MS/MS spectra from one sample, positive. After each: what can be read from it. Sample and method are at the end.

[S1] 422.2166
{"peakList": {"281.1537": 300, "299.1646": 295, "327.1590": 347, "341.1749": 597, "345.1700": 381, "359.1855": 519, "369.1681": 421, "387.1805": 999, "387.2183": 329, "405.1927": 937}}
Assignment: Likely formula C22H28O7 ([M+NH4]+, ion C22H32NO7+). (p = 0.95). Elutes at 7.7 min.
Peak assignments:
  405.1927 C22H29O7+ (NH3 lost)
  387.1805 C22H27O6+ (H2O + NH3 lost)
  359.1855 C21H27O5+ (CH5NO2 lost)
  345.1700 C20H25O5+ (C2H7NO2 lost)
  341.1749 C21H25O4+ (CH7NO3 lost)
  327.1590 C20H23O4+ (C2H9NO3 lost)
  299.1646 C19H23O3+ (C3H9NO4 lost)
  281.1537 C19H21O2+ (C3H11NO5 lost)

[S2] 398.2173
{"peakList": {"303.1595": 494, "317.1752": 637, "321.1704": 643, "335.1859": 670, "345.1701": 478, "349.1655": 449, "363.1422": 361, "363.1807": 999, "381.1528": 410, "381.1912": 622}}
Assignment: Likely formula C20H28O7 ([M+NH4]+, ion C20H32NO7+). (p = 0.98). Elutes at 7.7 min.
Peak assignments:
  381.1912 C20H29O7+ (NH3 lost)
  363.1807 C20H27O6+ (H2O + NH3 lost)
  349.1655 C19H25O6+ (CH7NO lost)
  345.1701 C20H25O5+ (2 H2O + NH3 lost)
  335.1859 C19H27O5+ (CH5NO2 lost)
  321.1704 C18H25O5+ (C2H7NO2 lost)
  317.1752 C19H25O4+ (CH7NO3 lost)
  303.1595 C18H23O4+ (C2H9NO3 lost)

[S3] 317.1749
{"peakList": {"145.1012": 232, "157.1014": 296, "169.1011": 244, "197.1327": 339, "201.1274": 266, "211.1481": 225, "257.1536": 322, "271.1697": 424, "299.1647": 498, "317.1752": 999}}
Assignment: The ion is C19H25O4+. (p = 1.00). Elutes at 7.7 min.
Peak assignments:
  317.1752 C19H25O4+ precursor
  299.1647 C19H23O3+ (H2O lost)
  271.1697 C18H23O2+ (CH2O2 lost)
  257.1536 C17H21O2+ (C2H4O2 lost)
  211.1481 C16H19+ (C3H6O4 lost)
  201.1274 C14H17O+ (C5H8O3 lost)
  197.1327 C15H17+ (C4H8O4 lost)
  169.1011 C13H13+ (C6H12O4 lost)

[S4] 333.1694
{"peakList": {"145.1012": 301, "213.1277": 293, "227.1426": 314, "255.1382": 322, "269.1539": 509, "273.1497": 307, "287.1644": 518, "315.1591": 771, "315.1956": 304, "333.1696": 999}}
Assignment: The ion is C19H25O5+. (p = 1.00). Elutes at 7.8 min.
Peak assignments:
  333.1696 C19H25O5+ precursor
  315.1591 C19H23O4+ (H2O lost)
  287.1644 C18H23O3+ (CH2O2 lost)
  273.1497 C17H21O3+ (C2H4O2 lost)
  269.1539 C18H21O2+ (CH2O2 + H2O lost)
  255.1382 C17H19O2+ (C2H6O3 lost)
  213.1277 C15H17O+ (C4H8O4 lost)

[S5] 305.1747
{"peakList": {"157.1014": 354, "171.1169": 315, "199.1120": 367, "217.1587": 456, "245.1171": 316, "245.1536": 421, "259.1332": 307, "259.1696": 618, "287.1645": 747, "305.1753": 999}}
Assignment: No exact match. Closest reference: parthenolide, C=C1C(=O)OC2C1CCC(C)=CCCC1(C)OC21 ([M+H]+ 249.1485), shifted by +56.0262 (+C3H4O). Formula C18H24O4, [M+H]+. The scaffold is a hypothesis. Elutes at 7.8 min.
Peak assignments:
  305.1753 C18H25O4+ precursor
  287.1645 C18H23O3+ (H2O lost)
  259.1696 C17H23O2+ (CH2O2 lost)
  259.1332 C16H19O3+ (C2H6O lost)
  245.1536 C16H21O2+ (C2H4O2 lost)
  245.1171 C15H17O3+ (C3H8O lost)
  217.1587 C15H21O+ (C3H4O3 lost)
  199.1120 C14H15O+ (C4H10O3 lost)
  171.1169 C13H15+ (C5H10O4 lost)

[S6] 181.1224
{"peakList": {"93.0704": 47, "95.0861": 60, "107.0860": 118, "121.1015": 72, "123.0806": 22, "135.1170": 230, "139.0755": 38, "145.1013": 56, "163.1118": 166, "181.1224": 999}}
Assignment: [M+H]+, C11H16O2, CC1(C)CCCC2(C)OC(=O)C=C12, Dihydroactinidiolide [level 2]. Elutes at 7.8 min.
Peak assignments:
  181.1224 C11H17O2+ precursor
  163.1118 C11H15O+ (H2O lost)
  139.0755 C8H11O2+ (C3H6 lost)
  135.1170 C10H15+ (CH2O2 lost)
  123.0806 C8H11O+ (C3H6O lost)
  121.1015 C9H13+ (C2H4O2 lost)
  107.0860 C8H11+ (C3H6O2 lost)
  95.0861 C7H11+ (C4H6O2 lost)
  93.0704 C7H9+ (C4H8O2 lost)

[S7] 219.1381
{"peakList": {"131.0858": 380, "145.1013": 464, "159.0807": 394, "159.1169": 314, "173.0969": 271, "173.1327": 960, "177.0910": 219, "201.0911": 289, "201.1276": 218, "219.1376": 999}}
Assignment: The ion is C14H19O2+. (p = 1.00). Elutes at 7.8 min.
Peak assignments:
  219.1376 C14H19O2+ precursor
  201.1276 C14H17O+ (H2O lost)
  177.0910 C11H13O2+ (C3H6 lost)
  173.1327 C13H17+ (CH2O2 lost)
  159.1169 C12H15+ (C2H4O2 lost)
  159.0807 C11H11O+ (C3H8O lost)
  131.0858 C10H11+ (C4H8O2 lost)

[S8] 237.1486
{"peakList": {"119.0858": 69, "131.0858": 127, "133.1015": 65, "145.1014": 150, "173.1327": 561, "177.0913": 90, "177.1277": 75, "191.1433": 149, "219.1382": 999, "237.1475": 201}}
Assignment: Likely formula C14H20O3 ([M+H]+, ion C14H21O3+). (p = 0.97). Elutes at 7.8 min.
Peak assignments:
  237.1475 C14H21O3+ precursor
  219.1382 C14H19O2+ (H2O lost)
  191.1433 C13H19O+ (CH2O2 lost)
  177.1277 C12H17O+ (C2H4O2 lost)
  177.0913 C11H13O2+ (C3H8O lost)
  173.1327 C13H17+ (CH2O2 + H2O lost)
  133.1015 C10H13+ (C4H8O3 lost)
  131.0858 C10H11+ (C4H10O3 lost)
  119.0858 C9H11+ (C5H10O3 lost)

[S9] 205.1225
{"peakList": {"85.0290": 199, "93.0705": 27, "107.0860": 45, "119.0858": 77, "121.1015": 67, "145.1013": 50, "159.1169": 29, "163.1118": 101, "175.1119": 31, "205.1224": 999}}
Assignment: The ion is C13H17O2+. (p = 1.00). Elutes at 7.9 min.
Peak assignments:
  205.1224 C13H17O2+ precursor
  175.1119 C12H15O+ (CH2O lost)
  163.1118 C11H15O+ (C2H2O lost)
  159.1169 C12H15+ (CH2O2 lost)
  121.1015 C9H13+ (C4H4O2 lost)
  119.0858 C9H11+ (C4H6O2 lost)
  107.0860 C8H11+ (C5H6O2 lost)
  93.0705 C7H9+ (C6H8O2 lost)
  85.0290 C4H5O2+ (C9H12 lost)

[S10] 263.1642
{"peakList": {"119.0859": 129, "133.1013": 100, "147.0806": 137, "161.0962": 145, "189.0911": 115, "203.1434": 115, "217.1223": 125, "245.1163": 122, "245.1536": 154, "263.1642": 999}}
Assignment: Level 3: related to the [M+H]+ ion of Damsin, C=C1C(=O)OC2C1CCC(C)C1CCC(=O)C12C, with +CH2 (+14.0157 Da). So [M+H]+ of C16H22O3. The formula is firmer than the structure. Elutes at 8.0 min.
Peak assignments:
  263.1642 C16H23O3+ precursor
  245.1536 C16H21O2+ (H2O lost)
  203.1434 C14H19O+ (C2H4O2 lost)
  189.0911 C12H13O2+ (C4H10O lost)
  161.0962 C11H13O+ (C5H10O2 lost)
  147.0806 C10H11O+ (C6H12O2 lost)
  133.1013 C10H13+ (C6H10O3 lost)
  119.0859 C9H11+ (C7H12O3 lost)

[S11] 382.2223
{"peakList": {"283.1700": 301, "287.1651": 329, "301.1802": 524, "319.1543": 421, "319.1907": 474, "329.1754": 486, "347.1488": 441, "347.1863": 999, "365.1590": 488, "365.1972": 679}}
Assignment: Likely formula C20H28O6 ([M+NH4]+, ion C20H32NO6+). (p = 0.97). Elutes at 8.0 min.
Peak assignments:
  365.1972 C20H29O6+ (NH3 lost)
  347.1863 C20H27O5+ (H2O + NH3 lost)
  329.1754 C20H25O4+ (2 H2O + NH3 lost)
  319.1907 C19H27O4+ (CH5NO2 lost)
  319.1543 C18H23O5+ (C2H9NO lost)
  301.1802 C19H25O3+ (CH7NO3 lost)
  287.1651 C18H23O3+ (C2H9NO3 lost)
  283.1700 C19H23O2+ (CH9NO4 lost)

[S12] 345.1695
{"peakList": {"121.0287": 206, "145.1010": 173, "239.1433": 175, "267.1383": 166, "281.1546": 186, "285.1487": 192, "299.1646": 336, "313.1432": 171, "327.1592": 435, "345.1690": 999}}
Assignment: The ion is C20H25O5+. (p = 1.00). Elutes at 8.0 min.
Peak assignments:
  345.1690 C20H25O5+ precursor
  327.1592 C20H23O4+ (H2O lost)
  299.1646 C19H23O3+ (CH2O2 lost)
  285.1487 C18H21O3+ (C2H4O2 lost)
  281.1546 C19H21O2+ (CH2O2 + H2O lost)
  267.1383 C18H19O2+ (C2H6O3 lost)
  239.1433 C17H19O+ (C3H6O4 lost)
  121.0287 C7H5O2+

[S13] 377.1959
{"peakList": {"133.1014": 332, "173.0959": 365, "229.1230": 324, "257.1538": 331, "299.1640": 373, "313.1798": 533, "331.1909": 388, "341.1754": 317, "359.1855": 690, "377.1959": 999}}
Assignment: The ion is C21H29O6+. (p = 1.00). Elutes at 8.0 min.
Peak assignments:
  377.1959 C21H29O6+ precursor
  359.1855 C21H27O5+ (H2O lost)
  341.1754 C21H25O4+ (2 H2O lost)
  331.1909 C20H27O4+ (CH2O2 lost)
  313.1798 C20H25O3+ (CH2O2 + H2O lost)
  299.1640 C19H23O3+ (C2H6O3 lost)
  257.1538 C17H21O2+ (C4H8O4 lost)
  229.1230 C15H17O2+ (C6H12O4 lost)
  133.1014 C10H13+

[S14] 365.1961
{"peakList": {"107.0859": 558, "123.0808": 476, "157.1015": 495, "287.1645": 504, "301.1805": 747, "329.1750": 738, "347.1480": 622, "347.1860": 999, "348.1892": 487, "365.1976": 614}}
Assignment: The ion is C20H29O6+. (p = 1.00). Elutes at 8.1 min.
Peak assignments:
  365.1976 C20H29O6+ precursor
  347.1860 C20H27O5+ (H2O lost)
  329.1750 C20H25O4+ (2 H2O lost)
  301.1805 C19H25O3+ (CH2O2 + H2O lost)
  287.1645 C18H23O3+ (C2H6O3 lost)
  123.0808 C8H11O+
  107.0859 C8H11+

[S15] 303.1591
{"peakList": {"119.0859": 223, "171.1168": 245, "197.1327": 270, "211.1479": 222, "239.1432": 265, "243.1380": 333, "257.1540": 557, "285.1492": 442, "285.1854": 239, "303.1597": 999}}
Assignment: The ion is C18H23O4+. (p = 1.00). Elutes at 8.1 min.
Peak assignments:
  303.1597 C18H23O4+ precursor
  285.1492 C18H21O3+ (H2O lost)
  257.1540 C17H21O2+ (CH2O2 lost)
  243.1380 C16H19O2+ (C2H4O2 lost)
  239.1432 C17H19O+ (CH2O2 + H2O lost)
  197.1327 C15H17+ (C3H6O4 lost)
  171.1168 C13H15+ (C5H8O4 lost)
  119.0859 C9H11+ (C9H12O4 lost)

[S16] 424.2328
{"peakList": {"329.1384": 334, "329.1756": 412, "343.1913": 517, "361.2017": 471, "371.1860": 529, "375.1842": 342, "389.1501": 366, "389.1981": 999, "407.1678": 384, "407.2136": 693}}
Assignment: Likely formula C22H30O7 ([M+NH4]+, ion C22H34NO7+). (p = 0.94). Elutes at 8.1 min.
Peak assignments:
  389.1981 C22H29O6+ (H2O + NH3 lost)
  371.1860 C22H27O5+ (2 H2O + NH3 lost)
  361.2017 C21H29O5+ (CH5NO2 lost)
  343.1913 C21H27O4+ (CH7NO3 lost)
  329.1756 C20H25O4+ (C2H9NO3 lost)
  329.1384 C19H21O5+ (C3H13NO2 lost)

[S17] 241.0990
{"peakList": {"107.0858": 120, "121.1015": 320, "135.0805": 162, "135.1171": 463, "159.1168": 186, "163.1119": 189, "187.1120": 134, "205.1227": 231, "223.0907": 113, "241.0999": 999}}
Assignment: The ion is C13H18ClO2+. (p = 0.99). Elutes at 8.1 min.
Peak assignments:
  241.0999 C13H18ClO2+ precursor
  205.1227 C13H17O2+ (HCl lost)
  187.1120 C13H15O+ (H3ClO lost)
  163.1119 C11H15O+ (C2H3ClO lost)
  159.1168 C12H15+ (CH3ClO2 lost)
  135.1171 C10H15+ (C3H3ClO2 lost)
  135.0805 C9H11O+ (C4H7ClO lost)
  121.1015 C9H13+ (C4H5ClO2 lost)
  107.0858 C8H11+ (C5H7ClO2 lost)

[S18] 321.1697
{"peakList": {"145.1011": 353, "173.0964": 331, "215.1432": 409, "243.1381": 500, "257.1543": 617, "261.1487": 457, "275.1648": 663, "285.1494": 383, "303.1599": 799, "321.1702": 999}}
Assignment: Likely formula C18H24O5 ([M+H]+, ion C18H25O5+). (p = 0.88). Elutes at 8.2 min.
Peak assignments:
  321.1702 C18H25O5+ precursor
  303.1599 C18H23O4+ (H2O lost)
  285.1494 C18H21O3+ (2 H2O lost)
  275.1648 C17H23O3+ (CH2O2 lost)
  261.1487 C16H21O3+ (C2H4O2 lost)
  257.1543 C17H21O2+ (CH2O2 + H2O lost)
  243.1381 C16H19O2+ (C2H6O3 lost)
  215.1432 C15H19O+ (C3H6O4 lost)

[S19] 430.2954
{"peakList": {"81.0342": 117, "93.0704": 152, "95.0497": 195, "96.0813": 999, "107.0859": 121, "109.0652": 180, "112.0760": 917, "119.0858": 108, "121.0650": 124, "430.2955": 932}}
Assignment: The ion is C26H40NO4+. (p = 1.00). Elutes at 8.2 min.
Peak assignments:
  430.2955 C26H40NO4+ precursor
  121.0650 C8H9O+
  119.0858 C9H11+
  112.0760 C6H10NO+
  109.0652 C7H9O+
  107.0859 C8H11+
  96.0813 C6H10N+
  95.0497 C6H7O+
  93.0704 C7H9+
  81.0342 C5H5O+

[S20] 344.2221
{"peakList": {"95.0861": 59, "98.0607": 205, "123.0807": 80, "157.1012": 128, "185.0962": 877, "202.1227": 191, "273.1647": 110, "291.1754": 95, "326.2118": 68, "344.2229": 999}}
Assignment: The ion is C21H30NO3+. (p = 1.00). Elutes at 8.2 min.
Peak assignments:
  344.2229 C21H30NO3+ precursor
  326.2118 C21H28NO2+ (H2O lost)
  291.1754 C21H23O+ (2 H2O + NH3 lost)
  273.1647 C21H21+ (H9NO3 lost)
  202.1227 C13H16NO+ (C8H14O2 lost)
  185.0962 C13H13O+ (C8H17NO2 lost)
  123.0807 C8H11O+
  98.0607 C5H8NO+
  95.0861 C7H11+

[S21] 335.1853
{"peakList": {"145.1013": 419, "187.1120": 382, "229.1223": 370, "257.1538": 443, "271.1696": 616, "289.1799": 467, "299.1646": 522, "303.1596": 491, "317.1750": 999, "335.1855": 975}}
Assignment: The ion is C19H27O5+. (p = 1.00). Elutes at 8.2 min.
Peak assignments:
  335.1855 C19H27O5+ precursor
  317.1750 C19H25O4+ (H2O lost)
  303.1596 C18H23O4+ (CH4O lost)
  299.1646 C19H23O3+ (2 H2O lost)
  289.1799 C18H25O3+ (CH2O2 lost)
  271.1696 C18H23O2+ (CH2O2 + H2O lost)
  257.1538 C17H21O2+ (C2H6O3 lost)
  229.1223 C15H17O2+ (C4H10O3 lost)
  187.1120 C13H15O+ (C6H12O4 lost)

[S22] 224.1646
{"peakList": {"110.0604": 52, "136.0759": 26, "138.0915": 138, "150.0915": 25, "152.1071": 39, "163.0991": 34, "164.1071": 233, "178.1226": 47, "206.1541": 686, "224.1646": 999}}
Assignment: Likely formula C13H21NO2 ([M+H]+, ion C13H22NO2+). (p = 0.84). Elutes at 8.2 min.
Peak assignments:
  224.1646 C13H22NO2+ precursor
  206.1541 C13H20NO+ (H2O lost)
  178.1226 C11H16NO+ (C2H6O lost)
  164.1071 C10H14NO+ (C3H8O lost)
  152.1071 C9H14NO+ (C4H8O lost)
  138.0915 C8H12NO+ (C5H10O lost)
  110.0604 C6H8NO+ (C7H14O lost)

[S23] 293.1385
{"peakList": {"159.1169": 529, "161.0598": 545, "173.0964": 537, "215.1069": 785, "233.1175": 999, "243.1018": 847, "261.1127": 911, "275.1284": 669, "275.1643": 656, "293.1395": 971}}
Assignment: The ion is C16H21O5+. (p = 1.00). Elutes at 8.2 min.
Peak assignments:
  293.1395 C16H21O5+ precursor
  275.1284 C16H19O4+ (H2O lost)
  261.1127 C15H17O4+ (CH4O lost)
  243.1018 C15H15O3+ (CH6O2 lost)
  233.1175 C14H17O3+ (C2H4O2 lost)
  215.1069 C14H15O2+ (C2H6O3 lost)
  161.0598 C10H9O2+ (C6H12O3 lost)
  159.1169 C12H15+ (C4H6O5 lost)

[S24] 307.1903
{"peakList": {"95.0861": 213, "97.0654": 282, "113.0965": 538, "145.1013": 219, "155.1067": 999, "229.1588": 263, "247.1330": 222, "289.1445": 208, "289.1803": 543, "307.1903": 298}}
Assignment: The ion is C18H27O4+. (p = 1.00). Elutes at 8.2 min.
Peak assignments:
  307.1903 C18H27O4+ precursor
  289.1803 C18H25O3+ (H2O lost)
  247.1330 C15H19O3+ (C3H8O lost)
  229.1588 C16H21O+ (C2H6O3 lost)
  155.1067 C9H15O2+ (C9H12O2 lost)
  113.0965 C7H13O+ (C11H14O3 lost)
  97.0654 C6H9O+
  95.0861 C7H11+

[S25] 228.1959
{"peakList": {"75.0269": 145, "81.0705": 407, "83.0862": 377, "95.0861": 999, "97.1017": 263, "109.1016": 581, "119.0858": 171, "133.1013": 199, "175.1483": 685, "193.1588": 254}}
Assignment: The ion is C13H26NO2+. (p = 1.00). Elutes at 8.2 min.
Peak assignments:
  193.1588 C13H21O+ (H2O + NH3 lost)
  175.1483 C13H19+ (2 H2O + NH3 lost)
  133.1013 C10H13+ (C3H13NO2 lost)
  119.0858 C9H11+ (C4H15NO2 lost)
  109.1016 C8H13+ (C5H13NO2 lost)
  97.1017 C7H13+ (C6H13NO2 lost)
  95.0861 C7H11+ (C6H15NO2 lost)
  83.0862 C6H11+ (C7H15NO2 lost)
  81.0705 C6H9+ (C7H17NO2 lost)

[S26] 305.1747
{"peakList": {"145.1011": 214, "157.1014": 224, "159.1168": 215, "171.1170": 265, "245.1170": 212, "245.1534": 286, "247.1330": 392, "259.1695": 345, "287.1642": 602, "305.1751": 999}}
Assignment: The ion is C18H25O4+. (p = 1.00). Elutes at 8.2 min.
Peak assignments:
  305.1751 C18H25O4+ precursor
  287.1642 C18H23O3+ (H2O lost)
  259.1695 C17H23O2+ (CH2O2 lost)
  247.1330 C15H19O3+ (C3H6O lost)
  171.1170 C13H15+ (C5H10O4 lost)
  159.1168 C12H15+ (C6H10O4 lost)

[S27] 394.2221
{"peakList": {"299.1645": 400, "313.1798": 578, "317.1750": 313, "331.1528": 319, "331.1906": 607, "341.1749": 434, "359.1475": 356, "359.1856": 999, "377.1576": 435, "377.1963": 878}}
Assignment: Likely formula C21H28O6 ([M+NH4]+, ion C21H32NO6+). (p = 0.98). Elutes at 8.3 min.
Peak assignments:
  377.1963 C21H29O6+ (NH3 lost)
  359.1856 C21H27O5+ (H2O + NH3 lost)
  341.1749 C21H25O4+ (2 H2O + NH3 lost)
  331.1906 C20H27O4+ (CH5NO2 lost)
  317.1750 C19H25O4+ (C2H7NO2 lost)
  313.1798 C20H25O3+ (CH7NO3 lost)
  299.1645 C19H23O3+ (C2H9NO3 lost)

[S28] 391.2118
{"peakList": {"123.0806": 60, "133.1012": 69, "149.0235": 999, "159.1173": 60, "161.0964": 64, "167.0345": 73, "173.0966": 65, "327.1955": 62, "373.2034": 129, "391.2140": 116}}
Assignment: The ion is C22H31O6+. (p = 1.00). Elutes at 8.3 min.
Peak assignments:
  391.2140 C22H31O6+ precursor
  373.2034 C22H29O5+ (H2O lost)
  327.1955 C21H27O3+ (CH2O2 + H2O lost)
  167.0345 C8H7O4+
  161.0964 C11H13O+
  159.1173 C12H15+
  149.0235 C8H5O3+
  133.1012 C10H13+
  123.0806 C8H11O+

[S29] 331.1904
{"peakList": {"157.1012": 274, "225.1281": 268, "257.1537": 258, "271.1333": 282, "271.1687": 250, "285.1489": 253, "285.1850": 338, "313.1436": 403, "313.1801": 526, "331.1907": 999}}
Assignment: The ion is C20H27O4+. (p = 1.00). Elutes at 8.3 min.
Peak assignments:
  331.1907 C20H27O4+ precursor
  313.1801 C20H25O3+ (H2O lost)
  285.1850 C19H25O2+ (CH2O2 lost)
  285.1489 C18H21O3+ (C2H6O lost)
  271.1333 C17H19O3+ (C3H8O lost)
  257.1537 C17H21O2+ (C3H6O2 lost)
  225.1281 C16H17O+ (C4H10O3 lost)

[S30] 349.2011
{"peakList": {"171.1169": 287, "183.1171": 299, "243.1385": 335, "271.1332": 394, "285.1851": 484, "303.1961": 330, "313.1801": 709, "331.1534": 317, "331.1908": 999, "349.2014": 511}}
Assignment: Likely formula C20H28O5 ([M+H]+, ion C20H29O5+). (p = 0.83). Elutes at 8.3 min.
Peak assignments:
  349.2014 C20H29O5+ precursor
  331.1908 C20H27O4+ (H2O lost)
  313.1801 C20H25O3+ (2 H2O lost)
  303.1961 C19H27O3+ (CH2O2 lost)
  285.1851 C19H25O2+ (CH2O2 + H2O lost)
  271.1332 C17H19O3+ (C3H10O2 lost)
  243.1385 C16H19O2+ (C4H10O3 lost)
  183.1171 C14H15+ (C6H14O5 lost)
  171.1169 C13H15+ (C7H14O5 lost)

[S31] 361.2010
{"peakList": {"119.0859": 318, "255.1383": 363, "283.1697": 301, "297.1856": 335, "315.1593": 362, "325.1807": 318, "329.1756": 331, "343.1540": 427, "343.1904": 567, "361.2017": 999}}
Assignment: The ion is C21H29O5+. (p = 1.00). Elutes at 8.3 min.
Peak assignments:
  361.2017 C21H29O5+ precursor
  343.1904 C21H27O4+ (H2O lost)
  329.1756 C20H25O4+ (CH4O lost)
  325.1807 C21H25O3+ (2 H2O lost)
  315.1593 C19H23O4+ (C2H6O lost)
  297.1856 C20H25O2+ (CH2O2 + H2O lost)
  283.1697 C19H23O2+ (C2H6O3 lost)
  255.1383 C17H19O2+ (C4H10O3 lost)
  119.0859 C9H11+

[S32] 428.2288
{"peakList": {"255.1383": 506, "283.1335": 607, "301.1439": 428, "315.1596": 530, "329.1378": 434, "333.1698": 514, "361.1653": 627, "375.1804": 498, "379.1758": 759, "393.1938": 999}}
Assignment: Likely formula C21H30O8 ([M+NH4]+, ion C21H34NO8+). (p = 0.91). Elutes at 8.4 min.
Peak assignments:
  393.1938 C21H29O7+ (H2O + NH3 lost)
  379.1758 C20H27O7+ (CH7NO lost)
  375.1804 C21H27O6+ (2 H2O + NH3 lost)
  361.1653 C20H25O6+ (CH9NO2 lost)
  333.1698 C19H25O5+ (C2H9NO3 lost)
  315.1596 C19H23O4+ (C2H11NO4 lost)
  301.1439 C18H21O4+ (C3H13NO4 lost)
  283.1335 C18H19O3+ (C3H15NO5 lost)

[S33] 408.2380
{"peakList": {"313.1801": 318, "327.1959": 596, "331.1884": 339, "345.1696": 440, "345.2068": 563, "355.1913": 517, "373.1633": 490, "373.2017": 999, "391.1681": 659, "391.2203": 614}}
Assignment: Likely formula C22H30O6 ([M+NH4]+, ion C22H34NO6+). (p = 0.92). Elutes at 8.4 min.
Peak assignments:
  373.2017 C22H29O5+ (H2O + NH3 lost)
  355.1913 C22H27O4+ (2 H2O + NH3 lost)
  345.2068 C21H29O4+ (CH5NO2 lost)
  345.1696 C20H25O5+ (C2H9NO lost)
  327.1959 C21H27O3+ (CH7NO3 lost)
  313.1801 C20H25O3+ (C2H9NO3 lost)

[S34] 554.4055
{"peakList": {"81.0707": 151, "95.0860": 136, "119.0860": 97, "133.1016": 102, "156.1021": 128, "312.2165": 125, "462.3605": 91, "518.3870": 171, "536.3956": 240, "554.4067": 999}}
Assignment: The ion is C31H56NO7+. (p = 0.91). Elutes at 8.4 min.
Peak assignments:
  554.4067 C31H56NO7+ precursor
  536.3956 C31H54NO6+ (H2O lost)
  518.3870 C31H52NO5+ (2 H2O lost)
  462.3605 C28H48NO4+ (C3H8O3 lost)
  156.1021 C8H14NO2+
  133.1016 C10H13+
  119.0860 C9H11+
  95.0860 C7H11+
  81.0707 C6H9+

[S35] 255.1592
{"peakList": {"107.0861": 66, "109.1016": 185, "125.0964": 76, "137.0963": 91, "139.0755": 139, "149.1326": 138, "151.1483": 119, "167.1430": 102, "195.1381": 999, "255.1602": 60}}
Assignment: The ion is C14H23O4+. (p = 0.99). Elutes at 8.4 min.
Peak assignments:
  255.1602 C14H23O4+ precursor
  195.1381 C12H19O2+ (C2H4O2 lost)
  167.1430 C11H19O+ (C3H4O3 lost)
  151.1483 C11H19+ (C3H4O4 lost)
  149.1326 C11H17+ (C3H6O4 lost)
  139.0755 C8H11O2+ (C6H12O2 lost)
  137.0963 C9H13O+ (C5H10O3 lost)
  125.0964 C8H13O+ (C6H10O3 lost)
  109.1016 C8H13+ (C6H10O4 lost)
  107.0861 C8H11+ (C6H12O4 lost)

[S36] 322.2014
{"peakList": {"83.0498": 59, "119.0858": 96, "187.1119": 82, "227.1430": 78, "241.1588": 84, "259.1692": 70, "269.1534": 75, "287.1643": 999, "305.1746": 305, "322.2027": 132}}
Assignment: Likely formula C18H24O4 ([M+NH4]+, ion C18H28NO4+). (p = 0.98). Elutes at 8.4 min.
Possible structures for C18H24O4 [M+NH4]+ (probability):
  CC1=CC(=O)C(C)(CCC(=O)O)C2C3CC4CC12CC4(C)O3 0.14
  CC(C=CC1(O)C(C)=C(C2CC2)C(=O)CC1(C)C)=CC(=O)O 0.13
  C=CCC1=C(C)C(O)(C=CC(C)=CC(=O)O)C(C)(C)CC1=O 0.06
  CC12CCC34CC3(CC(=O)O)C(=O)CCC4C1(C)CCC2=O 0.06
  none of these 0.61
Peak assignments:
  322.2027 C18H28NO4+ precursor
  287.1643 C18H23O3+ (H2O + NH3 lost)
  259.1692 C17H23O2+ (CH5NO2 lost)
  241.1588 C17H21O+ (CH7NO3 lost)
  227.1430 C16H19O+ (C2H9NO3 lost)
  187.1119 C13H15O+ (C5H13NO3 lost)
  119.0858 C9H11+
  83.0498 C5H7O+

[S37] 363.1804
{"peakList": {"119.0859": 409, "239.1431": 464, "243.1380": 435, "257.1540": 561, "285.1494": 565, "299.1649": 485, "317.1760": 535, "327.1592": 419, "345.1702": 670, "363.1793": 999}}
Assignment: Not annotated. Elutes at 8.5 min.

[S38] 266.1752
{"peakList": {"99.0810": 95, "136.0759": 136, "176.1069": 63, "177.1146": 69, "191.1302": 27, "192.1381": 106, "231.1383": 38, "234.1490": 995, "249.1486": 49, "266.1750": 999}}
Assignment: The ion is C15H24NO3+. (p = 1.00). Elutes at 8.5 min.
Peak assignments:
  266.1750 C15H24NO3+ precursor
  249.1486 C15H21O3+ (NH3 lost)
  234.1490 C14H20NO2+ (CH4O lost)
  192.1381 C12H18NO+ (C3H6O2 lost)
  176.1069 C11H14NO+ (C4H10O2 lost)
  136.0759 C8H10NO+ (C7H14O2 lost)
  99.0810 C6H11O+ (C9H13NO2 lost)

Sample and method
Source given for the study: environmental samples
Acquired on: Q Exactive
Preparation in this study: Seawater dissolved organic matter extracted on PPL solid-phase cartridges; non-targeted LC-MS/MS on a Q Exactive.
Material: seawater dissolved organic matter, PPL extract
Extract: PPL solid-phase extraction
Setting: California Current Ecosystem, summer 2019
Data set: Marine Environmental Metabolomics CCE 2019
